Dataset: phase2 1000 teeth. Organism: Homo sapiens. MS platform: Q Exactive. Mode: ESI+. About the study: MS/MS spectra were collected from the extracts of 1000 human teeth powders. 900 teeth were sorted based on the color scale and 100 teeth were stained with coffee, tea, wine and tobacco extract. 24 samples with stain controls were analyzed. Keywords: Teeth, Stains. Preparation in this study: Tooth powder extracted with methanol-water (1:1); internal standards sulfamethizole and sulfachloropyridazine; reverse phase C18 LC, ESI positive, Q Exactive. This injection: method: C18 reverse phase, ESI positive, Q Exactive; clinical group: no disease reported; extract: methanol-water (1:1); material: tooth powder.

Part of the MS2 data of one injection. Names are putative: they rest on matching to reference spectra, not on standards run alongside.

{"spectrum_id": 1, "charge": "1+", "prec_mz": 221.0587, "rt_sec": 135, "mzs": [107.060, 108.068, 113.060, 169.063, 185.082, 186.090, 221.059], "intensities": [1, 3, 1, 1, 13, 38, 100], "ann": ["", "", "", "", "C10H9N4+ loss of HCl", "C10H10N4+•", "C10H10ClN4+ (precursor)"]}
Likely formula C10H9ClN4 ([M+H]+, ion C10H10ClN4+).
Candidates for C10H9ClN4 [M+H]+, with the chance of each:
  4-N-(6-chloropyridazin-3-yl)benzene-1,4-diamine, Nc1ccc(Nc2ccc(Cl)nn2)cc1, p=23%
  4-N-(5-chloropyrimidin-2-yl)benzene-1,4-diamine, Nc1ccc(Nc2ncc(Cl)cn2)cc1, p=4%
  Nc1ccc(Nc2nccc(Cl)n2)cc1 (in silico), p=3%
  other, p=70%

{"spectrum_id": 2, "charge": "1+", "prec_mz": 251.1850, "rt_sec": 139, "mzs": [99.081, 115.075, 117.091, 135.102, 152.107, 175.133, 251.185], "intensities": [6, 6, 100, 3, 3, 13, 20], "ann": ["C6H11O+", "C6H11O2+", "C6H13O2+", "", "", "C9H19O3+ loss of C3H8O2", "C12H27O5+ (precursor)"]}
Likely formula C12H26O5 ([M+H]+, ion C12H27O5+).
Candidates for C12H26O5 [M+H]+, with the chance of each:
  CC(O)COCC(C)OC(C)COCC(C)O, p=29%
  Tetrapropylene glycol, CC(O)COC(C)COC(C)COC(C)CO, p=18%
  CC(O)COC(C)COCC(C)OCC(C)O, p=17%
  1-[2-[2-(2-hydroxypropoxy)propoxy]propoxy]propan-2-ol, CC(O)COCC(C)OCC(C)OCC(C)O, p=9%
  3-[3-[3-(3-hydroxypropoxy)propoxy]propoxy]propan-1-ol, OCCCOCCCOCCCOCCCO, p=9%
  other, p=18%

{"spectrum_id": 3, "charge": "1+", "prec_mz": 181.1333, "rt_sec": 140, "mzs": [81.070, 93.070, 107.085, 111.968, 121.101, 122.096, 123.081, 125.071, 135.117, 138.079, 145.101, 163.111, 164.116, 181.134], "intensities": [4, 3, 4, 3, 16, 3, 5, 5, 3, 3, 4, 9, 5, 100], "ann": ["C6H9+", "C7H9+ loss of C3H8N2O", "C8H11+ loss of C2H6N2O", "", "C9H13+ loss of CH4N2O", "C8H12N+ loss of C2H5NO", "C8H11O+ loss of C2H6N2", "C6H9N2O+ loss of C4H8", "", "C7H10N2O+•", "", "", "", "C10H17N2O+ (precursor)"]}
The ion is C10H17N2O+.

{"spectrum_id": 4, "charge": "1+", "prec_mz": 148.0755, "rt_sec": 141, "mzs": [103.054, 105.070, 106.065, 131.049, 148.076], "intensities": [14, 6, 2, 100, 49], "ann": ["C8H7+ loss of CH3NO", "C8H9+ loss of HNCO", "", "C9H7O+ loss of NH3", "C9H10NO+ (precursor)"]}
The ion is C9H10NO+.

{"spectrum_id": 5, "charge": "1+", "prec_mz": 285.0202, "rt_sec": 141, "mzs": [92.049, 108.044, 110.060, 130.017, 156.011, 285.020], "intensities": [4, 34, 2, 3, 100, 19], "ann": ["C6H6N+ from *c1ccc(N)cc1", "C6H6NO+", "C6H8NO+", "C4H5ClN3+ from *Nc1ccc(Cl)nn1", "C6H6NO2S+ from *S(=O)(=O)c1ccc(N)cc1", "C10H10ClN4O2S+ (precursor)"]}
Neutral formula C10H9ClN4O2S ([M+H]+); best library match Sulfachloropyridazine, SMILES Nc1ccc(S(=O)(=O)Nc2ccc(Cl)nn2)cc1.

{"spectrum_id": 6, "charge": "1+", "prec_mz": 713.3135, "rt_sec": 145, "mzs": [84.081, 123.117, 136.076, 159.065, 182.081, 205.097, 216.123, 223.108, 239.102, 298.201, 312.155, 429.213, 447.223, 457.208], "intensities": [12, 11, 100, 12, 7, 6, 46, 17, 6, 13, 5, 7, 5, 5], "ann": ["C5H10N+", "C9H15+", "C8H10NO+", "C7H11O4+", "C9H12NO3+", "C11H13N2O2+", "", "C11H15N2O3+", "", "", "C14H22N3O5+", "", "", ""]}
Likely formula C34H44N6O11 ([M+H]+, ion C34H45N6O11+). Likely class: Polypeptides.
Candidates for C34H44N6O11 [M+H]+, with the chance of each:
  CC(C)CC(NC(=O)C1CCC(=O)N1)C(=O)NC(CO)C(=O)NC(Cc1ccc(O)cc1)C(=O)NCC(=O)NC(Cc1ccc(O)cc1)C(=O)O (in silico), p=14%
  CCC(C)C(NC(=O)C1CCC(=O)N1)C(=O)NC(CO)C(=O)NC(Cc1ccc(O)cc1)C(=O)NCC(=O)NC(Cc1ccc(O)cc1)C(=O)O (in silico), p=4%
  other, p=82%

{"spectrum_id": 7, "charge": "1+", "prec_mz": 194.1174, "rt_sec": 153, "mzs": [81.034, 107.049, 118.065, 134.096, 135.044, 149.060, 152.071, 152.107, 176.106, 177.147, 194.117], "intensities": [1, 3, 2, 6, 43, 2, 1, 17, 4, 2, 100], "ann": ["", "C7H7O+ loss of C4H9NO", "C8H8N+ loss of C3H8O2", "C9H12N+ loss of C2H4O2", "C8H7O2+ loss of C3H9N", "C9H9O2+ loss of C2H7N", "", "C9H14NO+ loss of C2H2O", "C11H14NO+ loss of H2O", "", "C11H16NO2+ (precursor)"]}
Likely formula C11H15NO2 ([M+H]+, ion C11H16NO2+).
Candidates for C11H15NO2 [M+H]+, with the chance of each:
  2-phenyl-2-(propylamino)acetic acid, CCCNC(C(=O)O)c1ccccc1, p=16%
  2-(5-ethyl-2-pyridinyl)ethyl acetate, CCc1ccc(CCOC(C)=O)nc1 (in silico), p=3%
  other, p=81%

{"spectrum_id": 8, "charge": "1+", "prec_mz": 233.1279, "rt_sec": 154, "mzs": [113.071, 120.081, 127.076, 159.104, 162.091, 188.106, 215.085, 215.118, 233.128], "intensities": [21, 4, 1, 1, 1, 1, 1, 32, 100], "ann": ["C5H9N2O+", "C8H10N+", "", "", "", "", "", "C13H15N2O+ loss of H2O", "C13H17N2O2+ (precursor)"]}
Likely formula C13H16N2O2 ([M+H]+, ion C13H17N2O2+).

{"spectrum_id": 9, "charge": "1+", "prec_mz": 162.0912, "rt_sec": 156, "mzs": [84.960, 91.054, 102.970, 103.054, 105.070, 117.070, 120.081, 120.981, 131.049, 144.081, 145.065, 162.091], "intensities": [11, 2, 4, 7, 4, 7, 2, 1, 65, 4, 11, 100], "ann": ["", "", "", "C8H7+ loss of C2H5NO", "C8H9+ loss of C2H3NO", "C9H9+ loss of CH3NO", "", "", "C9H7O+ loss of CH5N", "C10H10N+ loss of H2O", "C10H9O+ loss of NH3", "C10H12NO+ (precursor)"]}
The ion is C10H12NO+.

{"spectrum_id": 10, "charge": "1+", "prec_mz": 474.2691, "rt_sec": 160, "mzs": [81.070, 84.081, 99.044, 115.039, 123.117, 128.107, 146.117, 159.065, 220.118, 260.149, 286.165, 474.270], "intensities": [10, 6, 3, 10, 25, 6, 8, 8, 10, 100, 5, 48], "ann": ["C6H9+", "C5H10N+", "", "C5H7O3+", "C9H15+", "C7H14NO+", "C7H16NO2+", "C7H11O4+", "C9H18NO5+", "C12H22NO5+", "C14H24NO5+", "C23H40NO9+ (precursor)"]}
Likely formula C23H39NO9 ([M+H]+, ion C23H40NO9+).
Candidates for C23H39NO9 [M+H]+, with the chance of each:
  COC(=O)CCC(=O)OCCOCCN1C(C)(C)CC(OC(=O)CCC(=O)OC)CC1(C)C (in silico), p=22%
  other, p=78%

{"spectrum_id": 11, "charge": "1+", "prec_mz": 183.1489, "rt_sec": 163, "mzs": [83.049, 85.065, 90.948, 100.076, 113.964, 131.974, 141.959, 156.138, 159.969, 183.149], "intensities": [2, 9, 6, 19, 28, 15, 7, 100, 12, 16], "ann": ["", "C5H9O+ loss of C5H10N2", "", "C5H10NO+ loss of C5H9N", "", "", "", "C9H18NO+ loss of HCN", "", "C10H19N2O+ (precursor)"]}
Likely formula C10H18N2O ([M+H]+, ion C10H19N2O+).

{"spectrum_id": 12, "charge": "1+", "prec_mz": 309.2263, "rt_sec": 164, "mzs": [98.060, 99.081, 112.972, 113.059, 114.063, 115.075, 117.091, 120.081, 122.941, 133.906, 220.119], "intensities": [5, 9, 6, 12, 8, 9, 100, 7, 5, 5, 7], "ann": ["", "C6H11O+", "", "C6H9O2+", "", "C6H11O2+", "C6H13O2+", "", "", "", ""]}
Likely formula C15H32O6 ([M+H]+, ion C15H33O6+).
Candidates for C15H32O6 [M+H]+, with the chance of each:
  PPG (5), CC(O)COC(C)COC(C)COC(C)COC(C)CO, p=19%
  OCCCOCCCOCCCOCCCOCCCO, p=10%
  CC(O)COCC(C)OC(C)COCC(C)OC(C)CO, p=8%
  CC(O)COC(C)COCC(C)OCC(C)OCC(C)O, p=5%
  CC(O)COCC(C)OCC(C)OCC(C)OCC(C)O (in silico), p=3%
  other, p=55%

{"spectrum_id": 13, "charge": "1+", "prec_mz": 240.1590, "rt_sec": 166, "mzs": [83.086, 93.070, 95.085, 97.065, 111.080, 122.060, 139.075, 149.132, 151.148, 166.087, 195.138, 223.133, 240.162], "intensities": [3, 2, 3, 3, 43, 2, 100, 3, 6, 4, 86, 5, 5], "ann": ["", "", "", "", "C7H11O+", "", "C8H11O2+", "", "C11H19+ loss of C2H3NO3", "C9H12NO2+ loss of C4H10O", "C12H19O2+ loss of CH3NO", "C13H19O3+ loss of NH3", "C13H22NO3+ (precursor)"]}
The ion is C13H22NO3+.

{"spectrum_id": 14, "charge": "1+", "prec_mz": 220.1695, "rt_sec": 167, "mzs": [113.060, 114.063, 117.054, 147.080, 159.080, 161.096, 203.143, 220.169], "intensities": [14, 4, 6, 4, 5, 90, 12, 100], "ann": ["", "", "", "C10H11O+ loss of C4H11N", "", "C11H13O+ loss of C3H9N", "C14H19O+ loss of NH3", "C14H22NO+ (precursor)"]}
The ion is C14H22NO+.

{"spectrum_id": 15, "charge": "1+", "prec_mz": 258.1697, "rt_sec": 167, "mzs": [91.054, 97.065, 113.060, 145.101, 159.117, 177.127, 187.112, 195.138, 196.141, 205.122, 223.133, 241.143, 241.166, 242.146], "intensities": [16, 4, 4, 5, 12, 39, 14, 46, 4, 86, 87, 100, 5, 4], "ann": ["C7H7+", "", "", "C11H13+", "C12H15+ loss of CH9NO4", "C12H17O+ loss of CH7NO3", "C13H15O+ loss of H9NO3", "C12H19O2+ loss of CH5NO2", "", "C13H17O2+ loss of 2 H2O + NH3", "C13H19O3+ loss of H2O + NH3", "C13H21O4+ loss of NH3", "", ""]}
The ion is C13H24NO4+.

{"spectrum_id": 16, "charge": "1+", "prec_mz": 311.0799, "rt_sec": 173, "mzs": [92.049, 108.044, 110.060, 127.050, 154.061, 155.069, 156.011, 156.077, 173.058, 218.023, 230.079, 236.033, 245.103, 311.080], "intensities": [3, 26, 1, 2, 3, 4, 51, 58, 3, 11, 3, 1, 18, 100], "ann": ["C6H6N+ from *c1ccc(N)cc1", "C6H6NO+", "C6H8NO+", "C5H7N2O2+", "C6H8N3O2+ from *Nc1cc(OC)nc(OC)n1", "", "C6H6NO2S+ from *S(=O)(=O)c1ccc(N)cc1", "C6H10N3O2+ from *Nc1cc(OC)nc(OC)n1", "", "C6H8N3O4S+ from *S(=O)(=O)Nc1cc(OC)nc(OC)n1", "", "", "C12H13N4O2+ loss of H2O2S", "C12H15N4O4S+ (precursor)"]}
Sulfadimethoxine, C12H14N4O4S, [M+H]+, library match (level 2). SMILES COc1cc(NS(=O)(=O)c2ccc(N)cc2)nc(OC)n1

{"spectrum_id": 17, "charge": "1+", "prec_mz": 212.1642, "rt_sec": 179, "mzs": [81.070, 83.085, 93.070, 95.085, 107.085, 109.101, 121.101, 123.117, 137.096, 149.132, 159.117, 167.143, 177.127, 195.138], "intensities": [4, 4, 6, 9, 15, 37, 16, 9, 3, 100, 8, 85, 11, 5], "ann": ["C6H9+", "C6H11+", "C7H9+", "C7H11+", "C8H11+", "C8H13+", "C9H13+ loss of C3H9NO2", "C9H15+ loss of C3H7NO2", "", "C11H17+ loss of CH5NO2", "C12H15+ loss of 2 H2O + NH3", "C11H19O+ loss of CH3NO", "C12H17O+ loss of H2O + NH3", "C12H19O2+ loss of NH3"]}
The ion is C12H22NO2+.

{"spectrum_id": 18, "charge": "1+", "prec_mz": 200.1641, "rt_sec": 180, "mzs": [81.070, 85.065, 95.085, 99.080, 105.070, 119.085, 121.101, 123.117, 128.951, 146.961, 147.117, 165.127, 183.138, 200.164], "intensities": [93, 55, 100, 12, 20, 16, 12, 16, 16, 14, 62, 43, 17, 14], "ann": ["C6H9+", "C5H9O+", "C7H11+", "C6H11O+", "C8H9+ loss of C3H13NO2", "C9H11+ loss of C2H11NO2", "C9H13+ loss of C2H9NO2", "C9H15+ loss of C2H7NO2", "", "", "C11H15+ loss of 2 H2O + NH3", "C11H17O+ loss of H2O + NH3", "C11H19O2+ loss of NH3", "C11H22NO2+ (precursor)"]}
The ion is C11H22NO2+.

{"spectrum_id": 19, "charge": "1+", "prec_mz": 230.1746, "rt_sec": 187, "mzs": [93.070, 109.101, 111.080, 119.085, 121.101, 135.117, 137.096, 149.132, 159.117, 177.127, 195.138, 212.164, 213.148, 230.174], "intensities": [4, 7, 6, 9, 24, 7, 31, 25, 5, 38, 100, 12, 13, 5], "ann": ["", "C8H13+", "C7H11O+", "C9H11+", "C9H13+", "C10H15+ loss of C2H9NO3", "C9H13O+ loss of C3H11NO2", "C11H17+ loss of CH7NO3", "C12H15+ loss of H9NO3", "C12H17O+ loss of 2 H2O + NH3", "C12H19O2+ loss of H2O + NH3", "C12H22NO2+ loss of H2O", "C12H21O3+ loss of NH3", "C12H24NO3+ (precursor)"]}
Likely formula C12H20O3 ([M+NH4]+, ion C12H24NO3+).

{"spectrum_id": 20, "charge": "1+", "prec_mz": 195.1376, "rt_sec": 188, "mzs": [85.065, 93.070, 95.085, 107.085, 111.080, 119.085, 121.101, 135.117, 136.047, 137.096, 149.132, 159.117, 177.127, 195.138], "intensities": [13, 13, 8, 12, 12, 17, 69, 23, 15, 100, 24, 8, 35, 33], "ann": ["C5H9O+", "C7H9+", "C7H11+", "C8H11+ loss of C4H8O2", "C7H11O+ loss of C5H8O", "C9H11+ loss of C3H8O2", "C9H13+ loss of C3H6O2", "C10H15+ loss of C2H4O2", "", "C9H13O+ loss of C3H6O", "C11H17+ loss of CH2O2", "C12H15+ loss of 2 H2O", "C12H17O+ loss of H2O", "C12H19O2+ (precursor)"]}
The ion is C12H19O2+.

{"spectrum_id": 21, "charge": "1+", "prec_mz": 216.1954, "rt_sec": 191, "mzs": [81.070, 83.086, 93.070, 95.085, 97.065, 97.101, 107.085, 111.080, 121.101, 163.148, 181.123, 181.159, 198.185, 216.195], "intensities": [29, 39, 10, 22, 20, 30, 31, 12, 27, 100, 12, 41, 23, 12], "ann": ["C6H9+", "C6H11+", "C7H9+", "C7H11+", "C6H9O+", "C7H13+", "C8H11+", "C7H11O+", "C9H13+ loss of C3H13NO2", "C12H19+ loss of 2 H2O + NH3", "", "C12H21O+ loss of H2O + NH3", "C12H24NO+ loss of H2O", "C12H26NO2+ (precursor)"]}
The ion is C12H26NO2+.

{"spectrum_id": 22, "charge": "1+", "prec_mz": 304.1743, "rt_sec": 193, "mzs": [89.060, 113.059, 127.075, 133.086, 153.091, 199.096, 259.143, 287.148], "intensities": [49, 18, 3, 57, 3, 6, 3, 100], "ann": ["C4H9O2+", "C6H9O2+", "", "C6H13O3+", "", "C10H15O4+", "", "C14H23O6+ loss of NH3"]}
The ion is C14H26NO6+.

{"spectrum_id": 23, "charge": "1+", "prec_mz": 200.0734, "rt_sec": 196, "mzs": [91.054, 95.049, 106.041, 107.049, 109.065, 119.060, 124.052, 155.016, 200.073], "intensities": [36, 4, 2, 3, 54, 16, 5, 100, 8], "ann": ["C7H7+", "", "", "", "C7H9O+ loss of C2H5NOS", "", "", "C7H7O2S+ loss of C2H7N", "C9H14NO2S+ (precursor)"]}
The ion is C9H14NO2S+. Likely class: Benzene and substituted derivatives.

{"spectrum_id": 24, "charge": "1+", "prec_mz": 163.1111, "rt_sec": 196, "mzs": [79.054, 91.054, 105.070, 107.085, 117.070, 119.085, 121.065, 123.080, 135.080, 135.117, 139.982, 145.101, 147.080, 163.111], "intensities": [2, 2, 13, 4, 2, 8, 7, 22, 15, 13, 2, 2, 4, 100], "ann": ["C6H7+ loss of C5H8O", "C7H7+ loss of C4H8O", "C8H9+ loss of C3H6O", "C8H11+ loss of C3H4O", "C9H9+ loss of C2H6O", "C9H11+ loss of C2H4O", "C8H9O+ loss of C3H6", "C8H11O+ loss of C3H4", "C9H11O+ loss of C2H4", "C10H15+ loss of CO", "", "C11H13+ loss of H2O", "C10H11O+ loss of CH4", "C11H15O+ (precursor)"]}
The ion is C11H15O+.

{"spectrum_id": 25, "charge": "1+", "prec_mz": 306.1901, "rt_sec": 200, "mzs": [89.060, 107.967, 113.060, 133.086, 183.102, 219.174, 265.141, 289.164], "intensities": [32, 3, 40, 50, 3, 3, 10, 100], "ann": ["C4H9O2+", "", "C6H9O2+", "C6H13O3+", "", "", "", "C14H25O6+ loss of NH3"]}
Tentative composition C14H28NO6+.

{"spectrum_id": 26, "charge": "1+", "prec_mz": 163.0749, "rt_sec": 201, "mzs": [105.033, 107.085, 123.080, 135.080, 139.982, 163.075], "intensities": [100, 4, 4, 5, 8, 29], "ann": ["C7H5O+ loss of C3H6O", "C8H11+ loss of C2O2", "", "C9H11O+ loss of CO", "", "C10H11O2+ (precursor)"]}
The ion is C10H11O2+.

{"spectrum_id": 27, "charge": "1+", "prec_mz": 232.1327, "rt_sec": 203, "mzs": [93.070, 94.065, 95.085, 111.080, 139.075, 232.133], "intensities": [8, 21, 16, 13, 100, 5], "ann": ["C7H9+", "C6H8N+", "C7H11+", "C7H11O+", "C8H11O2+ loss of C6H7N", "C14H18NO2+ (precursor)"]}
Likely formula C14H17NO2 ([M+H]+, ion C14H18NO2+). Likely class: Benzene and substituted derivatives.
Candidates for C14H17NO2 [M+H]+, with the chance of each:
  6-ethyl-N-phenyl-3,4-dihydro-2H-pyran-5-carboxamide, CCC1=C(C(=O)Nc2ccccc2)CCCO1, p=13%
  O=C(CC1CCCCC1=O)Nc1ccccc1 (in silico), p=10%
  other, p=77%

{"spectrum_id": 28, "charge": "1+", "prec_mz": 244.1901, "rt_sec": 204, "mzs": [81.070, 83.086, 93.070, 95.085, 97.101, 107.085, 121.101, 163.148, 173.132, 180.174, 181.158, 198.185, 208.169, 226.180], "intensities": [7, 7, 3, 7, 4, 6, 5, 15, 4, 31, 6, 5, 6, 100], "ann": ["C6H9+", "C6H11+", "", "C7H11+", "C7H13+", "C8H11+", "C9H13+", "C12H19+ loss of CH7NO3", "C13H17+ loss of H9NO3", "C12H22N+ loss of CH2O2 + H2O", "C12H21O+ loss of CH5NO2", "C12H24NO+ loss of CH2O2", "C13H22NO+ loss of 2 H2O", "C13H24NO2+ loss of H2O"]}
Likely formula C13H25NO3 ([M+H]+, ion C13H26NO3+). Likely class: Fatty Acyls.
Candidates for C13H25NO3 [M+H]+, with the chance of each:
  13-amino-13-oxotridecanoic acid, NC(=O)CCCCCCCCCCCC(=O)O (in silico), p=21%
  other, p=79%

{"spectrum_id": 29, "charge": "1+", "prec_mz": 226.1796, "rt_sec": 205, "mzs": [81.070, 83.086, 95.085, 97.101, 107.085, 121.101, 162.007, 163.148, 173.132, 180.174, 181.158, 198.185, 208.169, 226.180], "intensities": [24, 21, 20, 15, 16, 12, 10, 31, 9, 73, 10, 9, 9, 100], "ann": ["C6H9+", "C6H11+", "C7H11+", "C7H13+", "C8H11+", "C9H13+", "", "C12H19+ loss of CH5NO2", "C13H17+ loss of 2 H2O + NH3", "C12H22N+ loss of CH2O2", "C12H21O+ loss of CH3NO", "", "C13H22NO+ loss of H2O", "C13H24NO2+ (precursor)"]}
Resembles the [M+H-H2O]+ spectrum of Brassylic acid (O=C(O)CCCCCCCCCCCC(=O)O, m/z 227.1642); the precursor differs by +HN -O. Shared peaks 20, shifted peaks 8. That gives C13H24NO2+. The formula is firmer than the structure. May be an in-source fragment of 28.

{"spectrum_id": 30, "charge": "1+", "prec_mz": 225.1481, "rt_sec": 206, "mzs": [81.070, 95.085, 107.085, 109.065, 109.101, 113.059, 121.101, 123.080, 123.117, 133.101, 147.116, 151.112, 207.138, 225.149], "intensities": [27, 24, 25, 17, 63, 21, 15, 26, 100, 17, 14, 80, 20, 59], "ann": ["C6H9+", "C7H11+", "C8H11+", "C7H9O+", "C8H13+", "C6H9O2+", "C9H13+", "C8H11O+", "C9H15+", "C10H13+ loss of C3H8O3", "C11H15+ loss of C2H6O3", "C10H15O+ loss of C3H6O2", "C13H19O2+ loss of H2O", "C13H21O3+ (precursor)"]}
Likely formula C13H20O3 ([M+H]+, ion C13H21O3+).

{"spectrum_id": 31, "charge": "1+", "prec_mz": 195.1011, "rt_sec": 208, "mzs": [91.054, 107.085, 117.070, 119.085, 121.064, 135.080, 139.075, 149.096, 152.083, 154.062, 167.070, 167.106, 177.091, 195.101], "intensities": [5, 8, 5, 7, 3, 50, 15, 42, 9, 5, 32, 52, 11, 100], "ann": ["C7H7+", "C8H11+ loss of C3H4O3", "C9H9+ loss of C2H6O3", "C9H11+ loss of C2H4O3", "C8H9O+ loss of C3H6O2", "C9H11O+ loss of C2H4O2", "C8H11O2+ loss of C3H4O", "C10H13O+ loss of CH2O2", "C9H12O2+•", "", "C9H11O3+ loss of C2H4", "C10H15O2+ loss of CO", "C11H13O2+ loss of H2O", "C11H15O3+ (precursor)"]}
Likely formula C11H14O3 ([M+H]+, ion C11H15O3+).

{"spectrum_id": 32, "charge": "1+", "prec_mz": 270.1688, "rt_sec": 209, "mzs": [83.085, 100.112, 105.033, 107.085, 117.091, 124.112, 125.096, 152.107, 153.092, 163.075, 170.117, 239.128, 252.196, 253.143], "intensities": [15, 13, 23, 9, 8, 13, 6, 16, 4, 93, 100, 6, 34, 59], "ann": ["C6H11+", "", "C7H5O+", "C8H11+", "C6H13O2+", "", "C8H13O+", "C9H14NO+", "", "", "C9H16NO2+", "C13H19O4+ loss of CH5N", "", "C14H21O4+ loss of NH3"]}
The ion is C14H24NO4+.

{"spectrum_id": 33, "charge": "1+", "prec_mz": 318.1902, "rt_sec": 217, "mzs": [87.044, 89.060, 95.085, 109.065, 123.080, 133.086, 151.075, 157.049, 167.106, 169.086, 195.101, 213.112, 257.138, 301.164], "intensities": [3, 21, 25, 9, 74, 19, 32, 15, 18, 34, 31, 100, 22, 48], "ann": ["", "C4H9O2+", "C7H11+", "C7H9O+", "C8H11O+", "C6H13O3+", "C9H11O2+", "C7H9O4+", "C10H15O2+", "C9H13O3+", "", "C11H17O4+", "C13H21O5+ loss of C2H7NO", "C15H25O6+ loss of NH3"]}
Likely formula C15H24O6 ([M+NH4]+, ion C15H28NO6+).
